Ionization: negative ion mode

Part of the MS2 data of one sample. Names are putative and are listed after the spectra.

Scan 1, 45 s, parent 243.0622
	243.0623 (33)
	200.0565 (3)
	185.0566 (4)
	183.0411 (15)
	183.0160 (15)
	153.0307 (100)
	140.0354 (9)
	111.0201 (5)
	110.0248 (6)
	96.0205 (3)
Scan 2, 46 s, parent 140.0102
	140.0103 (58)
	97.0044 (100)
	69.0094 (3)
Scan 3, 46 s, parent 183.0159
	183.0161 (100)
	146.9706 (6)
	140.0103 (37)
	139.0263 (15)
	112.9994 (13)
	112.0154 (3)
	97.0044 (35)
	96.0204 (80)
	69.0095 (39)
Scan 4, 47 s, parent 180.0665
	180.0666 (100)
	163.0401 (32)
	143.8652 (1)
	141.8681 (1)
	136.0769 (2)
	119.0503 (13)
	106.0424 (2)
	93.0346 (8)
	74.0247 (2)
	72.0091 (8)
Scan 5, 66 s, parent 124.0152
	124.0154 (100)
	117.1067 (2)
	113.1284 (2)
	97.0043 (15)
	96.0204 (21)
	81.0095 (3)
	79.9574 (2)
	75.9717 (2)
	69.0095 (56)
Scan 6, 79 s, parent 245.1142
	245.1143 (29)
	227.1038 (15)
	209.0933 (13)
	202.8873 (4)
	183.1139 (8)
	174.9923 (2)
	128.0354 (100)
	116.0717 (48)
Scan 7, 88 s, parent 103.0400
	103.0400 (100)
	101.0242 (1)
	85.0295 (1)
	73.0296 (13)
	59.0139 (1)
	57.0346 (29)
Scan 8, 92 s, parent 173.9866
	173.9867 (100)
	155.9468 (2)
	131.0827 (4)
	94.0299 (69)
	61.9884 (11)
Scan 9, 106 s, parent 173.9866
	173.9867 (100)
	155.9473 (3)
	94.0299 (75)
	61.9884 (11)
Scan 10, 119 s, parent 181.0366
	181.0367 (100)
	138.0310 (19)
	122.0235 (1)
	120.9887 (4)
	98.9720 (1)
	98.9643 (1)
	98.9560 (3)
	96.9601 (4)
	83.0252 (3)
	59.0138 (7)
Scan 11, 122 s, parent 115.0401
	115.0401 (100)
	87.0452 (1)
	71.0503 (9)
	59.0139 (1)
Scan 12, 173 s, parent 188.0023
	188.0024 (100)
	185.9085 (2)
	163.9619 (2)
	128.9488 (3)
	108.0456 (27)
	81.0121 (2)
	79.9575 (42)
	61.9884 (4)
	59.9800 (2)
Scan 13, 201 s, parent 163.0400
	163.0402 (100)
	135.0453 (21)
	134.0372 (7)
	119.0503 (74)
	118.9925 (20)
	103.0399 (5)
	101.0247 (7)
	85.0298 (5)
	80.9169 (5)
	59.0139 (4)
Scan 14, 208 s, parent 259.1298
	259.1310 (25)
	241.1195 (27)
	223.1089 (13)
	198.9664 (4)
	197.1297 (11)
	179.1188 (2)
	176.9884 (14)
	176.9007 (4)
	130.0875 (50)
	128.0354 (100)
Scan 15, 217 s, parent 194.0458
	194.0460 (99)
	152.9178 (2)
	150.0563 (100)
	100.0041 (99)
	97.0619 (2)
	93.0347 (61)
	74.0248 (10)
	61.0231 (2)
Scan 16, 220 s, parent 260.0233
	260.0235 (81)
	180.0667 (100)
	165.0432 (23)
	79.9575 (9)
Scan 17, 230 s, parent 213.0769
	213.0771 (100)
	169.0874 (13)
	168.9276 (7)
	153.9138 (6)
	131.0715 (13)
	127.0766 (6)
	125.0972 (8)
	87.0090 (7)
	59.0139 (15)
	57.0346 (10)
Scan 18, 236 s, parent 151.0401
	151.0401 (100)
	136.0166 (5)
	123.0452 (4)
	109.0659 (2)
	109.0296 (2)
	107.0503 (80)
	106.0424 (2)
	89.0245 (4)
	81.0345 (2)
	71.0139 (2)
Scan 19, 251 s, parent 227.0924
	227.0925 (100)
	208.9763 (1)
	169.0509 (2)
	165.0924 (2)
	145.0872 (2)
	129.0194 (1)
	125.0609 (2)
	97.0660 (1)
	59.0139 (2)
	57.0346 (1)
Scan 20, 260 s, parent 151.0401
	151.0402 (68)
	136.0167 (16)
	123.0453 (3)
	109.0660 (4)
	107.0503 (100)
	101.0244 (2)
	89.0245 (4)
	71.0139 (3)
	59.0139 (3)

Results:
1 (243.0622): Putatively Pseudouridine (C9H12N2O6, [M-H]-): OCC1OC(c2cnc(O)nc2O)C(O)C1O A positional isomer or stereoisomer could give the same spectrum.
Assigned peaks: 110.0248 C5H4NO2-; 111.0201 C4H3N2O2- (*c1cnc(O)nc1O); 140.0354 C6H6NO3-; 153.0307 C6H5N2O3-; 183.0411 C7H7N2O4-; 243.0623 C9H11N2O6- (precursor)
2 (140.0102): Likely formula C4H3N3O3 ([M-H]-, ion C4H2N3O3-).
Assigned peaks: 97.0044 C3HN2O2-; 140.0103 C4H2N3O3- (precursor)
3 (183.0159): Composition C5H3N4O4-; not identified further. (p = 1.00).
Assigned peaks: 69.0095 C2HN2O-; 96.0204 C3H2N3O-; 97.0044 C3HN2O2-; 112.9994 C3HN2O3-; 139.0263 C4H3N4O2-; 140.0103 C4H2N3O3-; 183.0161 C5H3N4O4- (precursor)
4 (180.0665): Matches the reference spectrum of Tyrosine. Formula C9H11NO3, ion [M-H]-, structure NC(Cc1ccc(O)cc1)C(=O)O.
Assigned peaks: 72.0091 C2H2NO2-; 74.0247 C2H4NO2- glycinate; 93.0346 C6H5O- (*c1ccc(O)cc1); 119.0503 C8H7O-; 136.0769 C8H10NO-; 163.0401 C9H7O3-; 180.0666 C9H10NO3- (precursor)
5 (124.0152): Composition C4H2N3O2-; not identified further. May be an in-source fragment. (p = 1.00).
Assigned peaks: 69.0095 C2HN2O-; 81.0095 C3HN2O-; 96.0204 C3H2N3O-; 97.0043 C3HN2O2-; 124.0154 C4H2N3O2- (precursor)
6 (245.1142): Composition C10H17N2O5-; not identified further. Likely class: Carboxylic acids and derivatives.
Assigned peaks: 116.0717 C5H10NO2-; 128.0354 C5H6NO3-; 183.1139 C9H15N2O2-; 209.0933 C10H13N2O3-; 227.1038 C10H15N2O4-; 245.1143 C10H17N2O5- (precursor)
7 (103.0400): Composition C4H7O3-; not identified further. May be an in-source fragment.
Assigned peaks: 57.0346 C3H5O-; 73.0296 C3H5O2-; 103.0400 C4H7O3- (precursor)
8 (173.9866): Composition C5H4NO4S-; not identified further.
Assigned peaks: 94.0299 C5H4NO-; 173.9867 C5H4NO4S- (precursor)
9 (173.9866): Composition C5H4NO4S-; not identified further.
Assigned peaks: 94.0299 C5H4NO-; 173.9867 C5H4NO4S- (precursor)
10 (181.0366): Likely formula C6H6N4O3 ([M-H]-, ion C6H5N4O3-). (p = 0.94).
Assigned peaks: 59.0138 C2H3O2-; 83.0252 C3H3N2O-; 138.0310 C5H4N3O2-; 181.0367 C6H5N4O3- (precursor)
Ranked candidates for C6H6N4O3 [M-H]-: 1-methyluric acid, Cn1c(=O)[nH]c2[nH]c(=O)[nH]c2c1=O: 30%; 9-Methyluric acid, Cn1c(=O)[nH]c2c(=O)[nH]c(=O)[nH]c21: 12%; 7-hydroxy-4a,5-dihydro-1H-pteridine-2,4-dione, O=C1NC(=O)C2NC=C(O)N=C2N1: 8%; 7-Methyluric acid, Cn1c(=O)[nH]c2[nH]c(=O)[nH]c(=O)c21: 7%; 3-methyluric acid, Cn1c(=O)[nH]c(=O)c2[nH]c(=O)[nH]c21: 7%; something else: 36%
11 (115.0401): Likely formula C5H8O3 ([M-H]-, ion C5H7O3-).
Assigned peaks: 59.0139 C2H3O2-; 71.0503 C4H7O-; 87.0452 C4H7O2-; 115.0401 C5H7O3- (precursor)
Ranked candidates for C5H8O3 [M-H]-: alpha-Ketoisovaleric acid, CC(C)C(=O)C(=O)O: 34%; 3-hydroxypent-3-enoic acid, CC=C(O)CC(=O)O: 7%; 4-hydroxypent-2-enoic acid, CC(O)C=CC(=O)O: 7%; Ethyl pyruvate, CCOC(=O)C(C)=O: 4%; something else: 48%
12 (188.0023): Likely formula C6H7NO4S ([M-H]-, ion C6H6NO4S-). (p = 0.98).
Assigned peaks: 108.0456 C6H6NO-; 188.0024 C6H6NO4S- (precursor)
Ranked candidates for C6H7NO4S [M-H]-: 2-aminophenol-4-sulfonic acid, Nc1cc(S(=O)(=O)O)ccc1O: 17%; (3-methyl-2-pyridinyl) hydrogen sulfate, Cc1cccnc1OS(=O)(=O)O: 13%; Cc1ccc(OS(=O)(=O)O)cn1 (in silico): 9%; something else: 61%
13 (163.0400): Composition C9H7O3-; not identified further.
Assigned peaks: 59.0139 C2H3O2-; 119.0503 C8H7O-; 135.0453 C8H7O2-; 163.0402 C9H7O3- (precursor)
14 (259.1298): Composition C11H19N2O5-; not identified further. Likely class: Carboxylic acids and derivatives.
Assigned peaks: 128.0354 C5H6NO3-; 130.0875 C6H12NO2-; 197.1297 C10H17N2O2-; 223.1089 C11H15N2O3-; 241.1195 C11H17N2O4-; 259.1310 C11H19N2O5- (precursor)
15 (194.0458): Composition C9H8NO4-; not identified further. Likely class: Carboxylic acids and derivatives.
Assigned peaks: 74.0248 C2H4NO2-; 93.0347 C6H5O-; 100.0041 C3H2NO3-; 150.0563 C8H8NO2-; 194.0460 C9H8NO4- (precursor)
16 (260.0233): Likely formula C9H11NO6S ([M-H]-, ion C9H10NO6S-).
Assigned peaks: 165.0432 C8H7NO3-•; 180.0667 C9H10NO3-; 260.0235 C9H10NO6S- (precursor)
Ranked candidates for C9H11NO6S [M-H]-: (4-acetamido-2-methoxyphenyl) hydrogen sulfate, COc1cc(NC(C)=O)ccc1OS(=O)(=O)O: 33%; something else: 67%
17 (213.0769): Composition C10H13O5-; not identified further. (p = 0.94).
Assigned peaks: 57.0346 C3H5O-; 59.0139 C2H3O2-; 87.0090 C3H3O3-; 125.0972 C8H13O-; 127.0766 C7H11O2-; 131.0715 C6H11O3-; 169.0874 C9H13O3-; 213.0771 C10H13O5- (precursor)
18 (151.0401): Likely formula C8H8O3 ([M-H]-, ion C8H7O3-).
Assigned peaks: 107.0503 C7H7O-; 123.0452 C7H7O2-; 151.0401 C8H7O3- (precursor)
Ranked candidates for C8H8O3 [M-H]-: 4-hydroxyphenylacetic acid, O=C(O)Cc1ccc(O)cc1: 19%; Mandelic acid, O=C(O)C(O)c1ccccc1: 3%; something else: 78%
19 (227.0924): Likely formula C11H16O5 ([M-H]-, ion C11H15O5-).
Assigned peaks: 57.0346 C3H5O-; 59.0139 C2H3O2-; 97.0660 C6H9O-; 125.0609 C7H9O2-; 129.0194 C5H5O4-; 145.0872 C7H13O3-; 165.0924 C10H13O2-; 169.0509 C8H9O4-; 227.0925 C11H15O5- (precursor)
Ranked candidates for C11H16O5 [M-H]-: CC1=CC(=O)OC(C)(CC(C)(O)C(=O)O)C1: 33%; CC1OC=C(C(=O)O)C2C(O)CC(C)(O)C12: 9%; CC=CC1OC2C(C)OC(=O)C2(O)CC1O: 6%; something else: 52%
20 (151.0401): Likely formula C8H8O3 ([M-H]-, ion C8H7O3-).
Assigned peaks: 107.0503 C7H7O-; 136.0167 C7H4O3-•; 151.0402 C8H7O3- (precursor)
Ranked candidates for C8H8O3 [M-H]-: 4-hydroxyphenylacetic acid, O=C(O)Cc1ccc(O)cc1: 19%; Mandelic acid, O=C(O)C(O)c1ccccc1: 3%; something else: 78%
